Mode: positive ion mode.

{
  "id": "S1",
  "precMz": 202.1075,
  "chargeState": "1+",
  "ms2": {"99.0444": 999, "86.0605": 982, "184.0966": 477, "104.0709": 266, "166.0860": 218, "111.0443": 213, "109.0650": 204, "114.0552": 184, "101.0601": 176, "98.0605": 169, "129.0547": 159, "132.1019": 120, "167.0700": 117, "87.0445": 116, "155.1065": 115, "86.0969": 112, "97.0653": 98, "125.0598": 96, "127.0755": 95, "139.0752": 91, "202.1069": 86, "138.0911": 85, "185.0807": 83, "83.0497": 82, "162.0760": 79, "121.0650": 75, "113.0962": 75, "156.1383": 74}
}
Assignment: Fragments: 184.0966 C9H14NO3+, 166.0860 C9H12NO2+, 111.0443 C6H7O2+, 104.0709 C4H10NO2+, 99.0444 C5H7O2+, 86.0605 C4H8NO+. Composition C9H16NO4+; not identified further. May be an in-source fragment. It comes off at 49 s.

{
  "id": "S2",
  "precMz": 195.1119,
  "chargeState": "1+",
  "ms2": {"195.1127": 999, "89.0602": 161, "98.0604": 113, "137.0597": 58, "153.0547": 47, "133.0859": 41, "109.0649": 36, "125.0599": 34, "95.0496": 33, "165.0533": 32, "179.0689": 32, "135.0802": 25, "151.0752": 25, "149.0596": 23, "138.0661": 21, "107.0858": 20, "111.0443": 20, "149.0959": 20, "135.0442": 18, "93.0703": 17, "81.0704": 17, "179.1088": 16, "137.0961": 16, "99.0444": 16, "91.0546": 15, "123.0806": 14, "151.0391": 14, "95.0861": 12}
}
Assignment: Fragment formulas: 137.0597 C8H9O2+, 109.0649 C7H9O+, 98.0604 C5H8NO+. Composition C10H15N2O2+; not identified further. It comes off at 52 s.

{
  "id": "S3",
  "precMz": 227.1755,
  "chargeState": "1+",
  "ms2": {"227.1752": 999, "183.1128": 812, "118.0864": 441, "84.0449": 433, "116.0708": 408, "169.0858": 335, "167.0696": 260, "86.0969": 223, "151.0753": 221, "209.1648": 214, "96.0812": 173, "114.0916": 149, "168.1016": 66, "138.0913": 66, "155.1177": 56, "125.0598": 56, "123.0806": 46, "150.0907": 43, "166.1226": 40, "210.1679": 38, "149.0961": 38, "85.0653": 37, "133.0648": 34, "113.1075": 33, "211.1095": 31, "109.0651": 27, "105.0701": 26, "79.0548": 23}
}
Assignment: Fragment formulas: 183.1128 C9H15N2O2+, 118.0864 C5H12NO2+. Composition C12H23N2O2+; not identified further. It comes off at 56 s.

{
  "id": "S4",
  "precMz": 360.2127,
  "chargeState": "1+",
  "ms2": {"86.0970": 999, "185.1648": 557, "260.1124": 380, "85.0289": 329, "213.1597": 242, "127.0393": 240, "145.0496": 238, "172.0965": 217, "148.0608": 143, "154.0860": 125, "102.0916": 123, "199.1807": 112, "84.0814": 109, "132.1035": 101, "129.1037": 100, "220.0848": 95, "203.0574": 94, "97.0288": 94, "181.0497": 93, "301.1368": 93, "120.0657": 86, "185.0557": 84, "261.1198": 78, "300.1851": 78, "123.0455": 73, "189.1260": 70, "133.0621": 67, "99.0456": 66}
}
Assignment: Fragment formulas: 185.1648 C10H21N2O+, 86.0970 C5H12N+. Ion C16H30N3O6+, likely [M+H]+ of C16H29N3O6; structure open. It comes off at 51 s.

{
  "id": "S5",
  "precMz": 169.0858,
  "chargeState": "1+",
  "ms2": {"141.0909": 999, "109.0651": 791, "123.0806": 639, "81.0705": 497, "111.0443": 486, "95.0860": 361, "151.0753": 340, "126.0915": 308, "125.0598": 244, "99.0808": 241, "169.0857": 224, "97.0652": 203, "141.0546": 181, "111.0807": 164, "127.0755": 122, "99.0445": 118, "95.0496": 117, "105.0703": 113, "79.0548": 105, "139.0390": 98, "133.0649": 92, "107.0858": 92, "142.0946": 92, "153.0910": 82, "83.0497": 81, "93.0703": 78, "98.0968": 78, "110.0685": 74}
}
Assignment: Composition C9H13O3+; not identified further. It comes off at 53 s.
Possible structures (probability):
  4,7-dioxononanoic acid, CCC(=O)CCC(=O)CCC(=O)O as [M+H-H2O]+, p=0.07
  Epoxyoxophorone, CC1(C)CC(=O)C2OC2(C)C1=O as [M+H]+, p=0.04
  something else, p=0.89

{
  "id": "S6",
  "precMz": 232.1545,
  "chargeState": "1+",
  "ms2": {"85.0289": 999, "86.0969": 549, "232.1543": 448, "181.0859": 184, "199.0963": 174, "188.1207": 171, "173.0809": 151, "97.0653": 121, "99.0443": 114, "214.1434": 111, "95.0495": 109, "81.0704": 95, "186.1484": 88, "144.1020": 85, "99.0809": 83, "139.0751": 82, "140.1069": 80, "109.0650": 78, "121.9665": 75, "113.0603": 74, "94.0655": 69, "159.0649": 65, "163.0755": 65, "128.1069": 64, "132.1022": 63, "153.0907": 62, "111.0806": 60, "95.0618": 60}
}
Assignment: Main product ions: 173.0809 C8H13O4+, 86.0969 C5H12N+, 85.0289 C4H5O2+. Lipid: CAR 4:0 (C11H21NO4, [M+H]+). The spectrum gives chain length, not branching or attachment site. It comes off at 49 s.

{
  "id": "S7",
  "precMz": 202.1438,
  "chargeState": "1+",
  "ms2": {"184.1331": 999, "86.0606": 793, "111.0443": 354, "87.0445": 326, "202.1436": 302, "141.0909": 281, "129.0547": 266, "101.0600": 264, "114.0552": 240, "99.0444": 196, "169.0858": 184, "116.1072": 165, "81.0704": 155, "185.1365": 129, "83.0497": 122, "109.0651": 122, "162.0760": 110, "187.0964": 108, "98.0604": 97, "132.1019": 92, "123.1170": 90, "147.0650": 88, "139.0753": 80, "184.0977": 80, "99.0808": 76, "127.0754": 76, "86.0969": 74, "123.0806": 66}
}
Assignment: Ion C10H20NO3+, likely [M+H]+ of C10H19NO3; structure open. It comes off at 52 s.

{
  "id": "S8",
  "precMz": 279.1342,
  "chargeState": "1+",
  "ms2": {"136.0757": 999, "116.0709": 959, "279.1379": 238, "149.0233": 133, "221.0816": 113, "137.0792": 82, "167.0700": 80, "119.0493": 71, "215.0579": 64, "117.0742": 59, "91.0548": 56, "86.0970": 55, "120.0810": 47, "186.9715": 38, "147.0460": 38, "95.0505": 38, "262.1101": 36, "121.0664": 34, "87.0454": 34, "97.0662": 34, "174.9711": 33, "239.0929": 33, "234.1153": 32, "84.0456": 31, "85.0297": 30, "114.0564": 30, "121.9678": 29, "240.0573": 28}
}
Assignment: Marker ions: 136.0757 tyrosine immonium, 91.0548 benzyl/tropylium. [M+H]+ of C14H18N2O4. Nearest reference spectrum tyrosyl-proline, C(c1ccc(O)cc1)C(N)C(=O)N1CCCC1C(=O)O; the fit is partial, so an isomer is as likely. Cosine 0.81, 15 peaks. It comes off at 48 s.

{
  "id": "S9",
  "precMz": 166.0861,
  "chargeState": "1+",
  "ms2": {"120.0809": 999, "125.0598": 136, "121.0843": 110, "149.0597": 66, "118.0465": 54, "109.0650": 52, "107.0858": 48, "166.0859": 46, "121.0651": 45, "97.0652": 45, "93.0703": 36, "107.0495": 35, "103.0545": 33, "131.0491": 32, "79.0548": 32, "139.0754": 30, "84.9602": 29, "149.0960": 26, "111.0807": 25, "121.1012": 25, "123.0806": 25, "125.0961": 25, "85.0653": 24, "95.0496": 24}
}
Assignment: Assigned ions: 149.0597 C9H9O2+, 125.0598 C7H9O2+, 121.0651 C8H9O+, 120.0809 C8H10N+, 109.0650 C7H9O+, 107.0858 C8H11+. Composition C9H12NO2+; not identified further. May be an in-source fragment. It comes off at 59 s.

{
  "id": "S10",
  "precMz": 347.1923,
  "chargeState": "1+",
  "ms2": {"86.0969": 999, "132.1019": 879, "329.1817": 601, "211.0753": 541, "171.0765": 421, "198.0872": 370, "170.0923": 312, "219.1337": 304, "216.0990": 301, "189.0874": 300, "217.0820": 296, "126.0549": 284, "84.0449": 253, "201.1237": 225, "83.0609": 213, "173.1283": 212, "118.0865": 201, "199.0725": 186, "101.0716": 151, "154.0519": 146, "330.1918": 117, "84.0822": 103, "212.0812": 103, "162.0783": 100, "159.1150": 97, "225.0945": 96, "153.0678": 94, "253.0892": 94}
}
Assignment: Main product ions: 329.1817 C14H25N4O5+, 198.0872 C8H12N3O3+, 171.0765 C7H11N2O3+, 170.0923 C7H12N3O2+, 132.1019 C6H14NO2+, 86.0969 C5H12N+. Ion C14H27N4O6+, likely [M+H]+ of C14H26N4O6; structure open. It comes off at 50 s.

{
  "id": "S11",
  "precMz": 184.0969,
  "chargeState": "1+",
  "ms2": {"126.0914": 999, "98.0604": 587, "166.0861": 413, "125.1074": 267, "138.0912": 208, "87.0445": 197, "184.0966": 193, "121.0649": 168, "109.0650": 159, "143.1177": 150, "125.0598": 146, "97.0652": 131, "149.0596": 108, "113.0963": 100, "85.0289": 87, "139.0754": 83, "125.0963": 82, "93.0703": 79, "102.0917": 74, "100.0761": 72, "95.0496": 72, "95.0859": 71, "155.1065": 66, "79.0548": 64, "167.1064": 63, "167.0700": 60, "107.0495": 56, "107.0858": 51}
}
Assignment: Peaks explained: 166.0861 C9H12NO2+, 138.0912 C8H12NO+, 126.0914 C7H12NO+, 98.0604 C5H8NO+. Composition C9H14NO3+; not identified further. It comes off at 49 s.

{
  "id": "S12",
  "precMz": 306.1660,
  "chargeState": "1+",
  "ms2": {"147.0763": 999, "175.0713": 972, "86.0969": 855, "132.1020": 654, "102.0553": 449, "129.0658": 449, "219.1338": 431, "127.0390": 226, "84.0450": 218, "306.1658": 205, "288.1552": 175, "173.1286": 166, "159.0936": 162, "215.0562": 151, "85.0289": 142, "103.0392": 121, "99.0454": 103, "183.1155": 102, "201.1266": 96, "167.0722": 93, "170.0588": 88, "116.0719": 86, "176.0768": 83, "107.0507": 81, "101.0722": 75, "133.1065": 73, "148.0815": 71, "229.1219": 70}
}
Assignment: Fragment formulas: 175.0713 C6H11N2O4+, 147.0763 C5H11N2O3+, 86.0969 C5H12N+. Ion C12H24N3O6+, likely [M+H]+ of C12H23N3O6; structure open. Likely class: Polypeptides. It comes off at 54 s.
Possible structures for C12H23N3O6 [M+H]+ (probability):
  Ser-Ser-Leu, CC(C)CC(NC(=O)C(CO)NC(=O)C(N)CO)C(=O)O, p=0.14
  Ser-Ser-Ile, CCC(C)C(NC(=O)C(CO)NC(=O)C(N)CO)C(=O)O, p=0.07
  something else, p=0.79

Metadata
Organism: Homo sapiens
MS platform: Q Exactive
Material: skin swab
Study: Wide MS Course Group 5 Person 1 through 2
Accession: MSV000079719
